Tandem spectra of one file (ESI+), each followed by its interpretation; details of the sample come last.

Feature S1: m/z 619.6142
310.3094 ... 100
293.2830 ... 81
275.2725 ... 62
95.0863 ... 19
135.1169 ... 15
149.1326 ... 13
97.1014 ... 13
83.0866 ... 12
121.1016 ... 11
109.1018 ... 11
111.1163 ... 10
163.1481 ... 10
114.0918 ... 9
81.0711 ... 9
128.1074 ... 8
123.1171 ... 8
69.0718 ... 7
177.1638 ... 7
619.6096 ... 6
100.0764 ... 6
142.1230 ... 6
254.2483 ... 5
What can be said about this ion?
Composition C40H79N2O2+; not identified further. (p = 0.93). Eluted at 565 s.
Peak assignments: 619.6096: C40H79N2O2+ (precursor); 310.3094: C20H40NO+; 293.2830: C20H37O+; 275.2725: C20H35+; 254.2483: C16H32NO+; 177.1638: C13H21+; 163.1481: C12H19+; 149.1326: C11H17+; 142.1230: C8H16NO+; 135.1169: C10H15+; 128.1074: C7H14NO+; 123.1171: C9H15+; 121.1016: C9H13+; 114.0918: C6H12NO+; 111.1163: C8H15+; 109.1018: C8H13+; 100.0764: C5H10NO+; 97.1014: C7H13+; 95.0863: C7H11+; 83.0866: C6H11+; 81.0711: C6H9+

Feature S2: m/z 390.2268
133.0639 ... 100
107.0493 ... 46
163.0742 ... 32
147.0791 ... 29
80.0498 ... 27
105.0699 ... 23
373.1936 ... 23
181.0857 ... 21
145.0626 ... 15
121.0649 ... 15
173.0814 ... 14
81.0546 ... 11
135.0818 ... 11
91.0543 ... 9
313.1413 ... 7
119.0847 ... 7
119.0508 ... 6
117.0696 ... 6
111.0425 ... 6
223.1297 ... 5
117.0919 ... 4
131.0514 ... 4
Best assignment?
Composition C22H32NO5+; not identified further. (p = 0.99). Eluted at 567 s.
Peak assignments: 313.1413: C19H21O4+ loss of C3H11NO; 181.0857: C10H13O3+; 173.0814: C8H13O4+; 163.0742: C10H11O2+; 147.0791: C10H11O+; 135.0818: C9H11O+; 133.0639: C9H9O+; 121.0649: C8H9O+; 119.0847: C9H11+; 117.0919: C6H13O2+; 117.0696: C9H9+; 111.0425: C6H7O2+; 107.0493: C7H7O+; 105.0699: C8H9+; 91.0543: C7H7+

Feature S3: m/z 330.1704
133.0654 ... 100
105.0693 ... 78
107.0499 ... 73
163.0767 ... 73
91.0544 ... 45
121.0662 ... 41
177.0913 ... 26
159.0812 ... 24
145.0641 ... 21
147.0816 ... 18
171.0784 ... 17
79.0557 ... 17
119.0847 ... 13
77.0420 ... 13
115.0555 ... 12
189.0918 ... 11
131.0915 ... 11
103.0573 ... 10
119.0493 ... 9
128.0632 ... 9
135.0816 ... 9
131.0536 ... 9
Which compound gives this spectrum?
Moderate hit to 2,2`-{Methylenebis[(4,1-phenylene)oxymethylene]}bis(oxirane), c1cc(OCC2CO2)ccc1Cc1ccc(OCC2CO2)cc1; C19H20O4 as [M+NH4]+. The formula is firmer than the structure. Eluted at 570 s.
Peak assignments: 189.0918: C12H13O2+ loss of C7H11NO2; 163.0767: C10H11O2+ loss of C9H13NO2; 159.0812: C11H11O+ loss of C8H13NO3; 147.0816: C10H11O+ loss of C9H13NO3; 145.0641: C10H9O+ loss of C9H15NO3; 133.0654: C9H9O+ loss of C10H15NO3; 121.0662: C8H9O+; 119.0847: C9H11+; 115.0555: C9H7+; 107.0499: C7H7O+; 91.0544: C7H7+; 79.0557: C6H7+

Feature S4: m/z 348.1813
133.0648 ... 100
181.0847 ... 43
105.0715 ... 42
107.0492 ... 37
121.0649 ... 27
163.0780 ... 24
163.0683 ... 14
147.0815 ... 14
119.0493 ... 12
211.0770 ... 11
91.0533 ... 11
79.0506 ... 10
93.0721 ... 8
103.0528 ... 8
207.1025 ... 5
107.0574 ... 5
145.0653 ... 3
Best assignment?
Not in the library, but it fragments like a known compound (CC(NCCc1ccc(OCC(=O)O)cc1)C(O)c1ccc(O)cc1) offset by +2.0157 = +H2. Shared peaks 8, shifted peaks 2. Formula C19H25NO5, [M+H]+. The scaffold is a hypothesis. Eluted at 570 s.
Peak assignments: 181.0847: C10H13O3+ loss of C9H13NO2; 133.0648: C9H9O+; 121.0649: C8H9O+; 119.0493: C8H7O+; 107.0492: C7H7O+; 105.0715: C8H9+; 103.0528: C8H7+; 91.0533: C7H7+

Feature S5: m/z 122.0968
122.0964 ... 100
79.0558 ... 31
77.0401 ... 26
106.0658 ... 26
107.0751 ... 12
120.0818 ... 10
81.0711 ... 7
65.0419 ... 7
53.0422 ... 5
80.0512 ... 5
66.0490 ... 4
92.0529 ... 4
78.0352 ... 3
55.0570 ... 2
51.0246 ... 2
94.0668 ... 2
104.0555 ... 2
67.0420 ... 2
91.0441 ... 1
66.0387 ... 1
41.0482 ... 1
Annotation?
Ion C8H12N+, likely [M+H]+ of C8H11N; structure open. Class: Pyridines and derivatives. (p = 0.99). Eluted at 570 s.
Peak assignments: 122.0964: C8H12N+ (precursor); 106.0658: C7H8N+ loss of CH4; 81.0711: C6H9+ loss of C2H3N; 79.0558: C6H7+ loss of C2H5N; 78.0352: C5H4N+ loss of C3H8; 77.0401: C6H5+ loss of C2H7N
Candidates for C8H11N [M+H]+, with the chance of each: 2,4,6-Trimethylpyridine, Cc1cc(C)nc(C)c1 0.15; 2,3,6-trimethylpyridine, Cc1ccc(C)c(C)n1 0.06; 2,3,5-Trimethylpyridine, Cc1cnc(C)c(C)c1 0.04; none of these 0.75

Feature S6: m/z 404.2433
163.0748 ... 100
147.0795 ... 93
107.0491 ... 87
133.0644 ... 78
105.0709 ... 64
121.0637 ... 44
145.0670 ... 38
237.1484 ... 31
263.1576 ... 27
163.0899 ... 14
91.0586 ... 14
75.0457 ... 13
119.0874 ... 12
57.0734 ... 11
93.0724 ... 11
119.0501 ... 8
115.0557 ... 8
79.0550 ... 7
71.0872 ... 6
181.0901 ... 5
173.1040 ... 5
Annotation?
Composition C23H34NO5+; not identified further. (p = 0.98). Eluted at 570 s.
Peak assignments: 237.1484: C14H21O3+ loss of C9H13NO2; 163.0748: C10H11O2+; 147.0795: C10H11O+; 133.0644: C9H9O+; 121.0637: C8H9O+; 119.0501: C8H7O+; 115.0557: C9H7+; 107.0491: C7H7O+; 105.0709: C8H9+; 79.0550: C6H7+

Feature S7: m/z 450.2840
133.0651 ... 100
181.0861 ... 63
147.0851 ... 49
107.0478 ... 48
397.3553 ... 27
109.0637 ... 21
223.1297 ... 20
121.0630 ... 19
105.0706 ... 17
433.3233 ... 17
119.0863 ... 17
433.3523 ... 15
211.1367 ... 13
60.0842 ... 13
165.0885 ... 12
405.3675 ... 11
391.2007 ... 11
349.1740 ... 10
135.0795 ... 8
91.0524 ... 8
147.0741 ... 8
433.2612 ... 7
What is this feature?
Ion C25H40NO6+, likely [M+NH4]+ of C25H36O6; structure open. (p = 0.96). Eluted at 571 s.
Peak assignments: 433.2612: C25H37O6+ loss of NH3; 181.0861: C10H13O3+; 135.0795: C9H11O+; 133.0651: C9H9O+; 119.0863: C9H11+; 109.0637: C7H9O+; 107.0478: C7H7O+; 105.0706: C8H9+

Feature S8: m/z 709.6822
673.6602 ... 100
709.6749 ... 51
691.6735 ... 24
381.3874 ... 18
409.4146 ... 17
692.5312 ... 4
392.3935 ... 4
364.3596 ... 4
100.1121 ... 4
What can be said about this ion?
Ion C44H89N2O4+, likely [M+H]+ of C44H88N2O4; structure open. (p = 0.91). Eluted at 571 s.
Peak assignments: 709.6749: C44H89N2O4+ (precursor); 691.6735: C44H87N2O3+ loss of H2O; 673.6602: C44H85N2O2+ loss of 2 H2O; 409.4146: C26H53N2O+; 381.3874: C24H49N2O+
Candidates for C44H88N2O4 [M+H]+, with the chance of each: CCCCCCC(O)CCCCCCCCCCC(=O)NCCCCCCCCNC(=O)CCCCCCCCCCC(O)CCCCCC (in silico) 0.13; 2-hydroxy-N-[4-(2-hydroxyicosanoylamino)butyl]icosanamide, CCCCCCCCCCCCCCCCCCC(O)C(=O)NCCCCNC(=O)C(O)CCCCCCCCCCCCCCCCCC 0.04; CCCCCCCCC(O)CCCCCCCCCCC(=O)NCCCCCCNC(=O)CCCCCCCCCCC(O)CCCCCC (in silico) 0.03; none of these 0.80

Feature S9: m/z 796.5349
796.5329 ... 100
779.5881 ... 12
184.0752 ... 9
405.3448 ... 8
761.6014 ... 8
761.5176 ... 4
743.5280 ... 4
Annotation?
No confident match or formula. Eluted at 572 s.

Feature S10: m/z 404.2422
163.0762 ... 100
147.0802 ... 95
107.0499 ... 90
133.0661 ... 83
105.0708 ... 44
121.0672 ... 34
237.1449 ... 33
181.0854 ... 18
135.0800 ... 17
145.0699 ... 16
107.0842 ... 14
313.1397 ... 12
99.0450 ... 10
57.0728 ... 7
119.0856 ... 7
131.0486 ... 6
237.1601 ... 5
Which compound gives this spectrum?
Composition C23H34NO5+; not identified further. (p = 0.98). Eluted at 572 s.
Peak assignments: 181.0854: C10H13O3+; 163.0762: C10H11O2+; 147.0802: C10H11O+; 135.0800: C9H11O+; 133.0661: C9H9O+; 131.0486: C9H7O+; 119.0856: C9H11+; 107.0842: C8H11+; 107.0499: C7H7O+; 105.0708: C8H9+; 99.0450: C5H7O2+

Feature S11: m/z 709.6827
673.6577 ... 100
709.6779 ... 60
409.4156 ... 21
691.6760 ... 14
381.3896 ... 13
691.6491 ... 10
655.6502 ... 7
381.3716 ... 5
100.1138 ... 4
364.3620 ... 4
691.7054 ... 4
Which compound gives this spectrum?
Ion C44H89N2O4+, likely [M+H]+ of C44H88N2O4; structure open. Class: Fatty Acyls. (p = 0.90). Eluted at 573 s.
Peak assignments: 709.6779: C44H89N2O4+ (precursor); 691.6760: C44H87N2O3+ loss of H2O; 673.6577: C44H85N2O2+ loss of 2 H2O; 655.6502: C44H83N2O+ loss of 3 H2O; 409.4156: C26H53N2O+; 381.3716: C25H49O2+
Candidates for C44H88N2O4 [M+H]+, with the chance of each: CCCCCCC(O)CCCCCCCCCCC(=O)NCCCCCCCCNC(=O)CCCCCCCCCCC(O)CCCCCC (in silico) 0.13; 2-hydroxy-N-[4-(2-hydroxyicosanoylamino)butyl]icosanamide, CCCCCCCCCCCCCCCCCCC(O)C(=O)NCCCCNC(=O)C(O)CCCCCCCCCCCCCCCCCC 0.04; CCCCCCCCC(O)CCCCCCCCCCC(=O)NCCCCCCNC(=O)CCCCCCCCCCC(O)CCCCCC (in silico) 0.03; none of these 0.80

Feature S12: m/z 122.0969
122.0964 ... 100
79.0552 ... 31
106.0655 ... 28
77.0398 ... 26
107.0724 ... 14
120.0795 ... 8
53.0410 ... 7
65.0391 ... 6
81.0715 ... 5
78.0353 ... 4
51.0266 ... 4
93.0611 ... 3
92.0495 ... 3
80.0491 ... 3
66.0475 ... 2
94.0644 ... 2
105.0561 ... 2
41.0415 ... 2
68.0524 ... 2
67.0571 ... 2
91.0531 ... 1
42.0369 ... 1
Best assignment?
Ion C8H12N+, likely [M+H]+ of C8H11N; structure open. (p = 0.99). Eluted at 573 s.
Peak assignments: 122.0964: C8H12N+ (precursor); 106.0655: C7H8N+ loss of CH4; 94.0644: C6H8N+ loss of C2H4; 92.0495: C6H6N+ loss of C2H6; 91.0531: C7H7+ loss of CH5N; 81.0715: C6H9+ loss of C2H3N; 80.0491: C5H6N+ loss of C3H6; 79.0552: C6H7+ loss of C2H5N; 78.0353: C5H4N+ loss of C3H8; 77.0398: C6H5+ loss of C2H7N; 65.0391: C5H5+ loss of C3H7N
Candidates for C8H11N [M+H]+, with the chance of each: 2,4,6-Trimethylpyridine, Cc1cc(C)nc(C)c1 0.15; 2,3,6-trimethylpyridine, Cc1ccc(C)c(C)n1 0.06; 2,3,5-Trimethylpyridine, Cc1cnc(C)c(C)c1 0.04; none of these 0.75

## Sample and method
Source given for the study: unidentified soil organisms
Acquired on: TripleTOF 5600
Study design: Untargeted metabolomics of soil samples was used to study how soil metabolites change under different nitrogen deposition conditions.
Material: soil
Method: positive mode, TripleTOF 5600
Project: Nitrogen deposition soil samples
MassIVE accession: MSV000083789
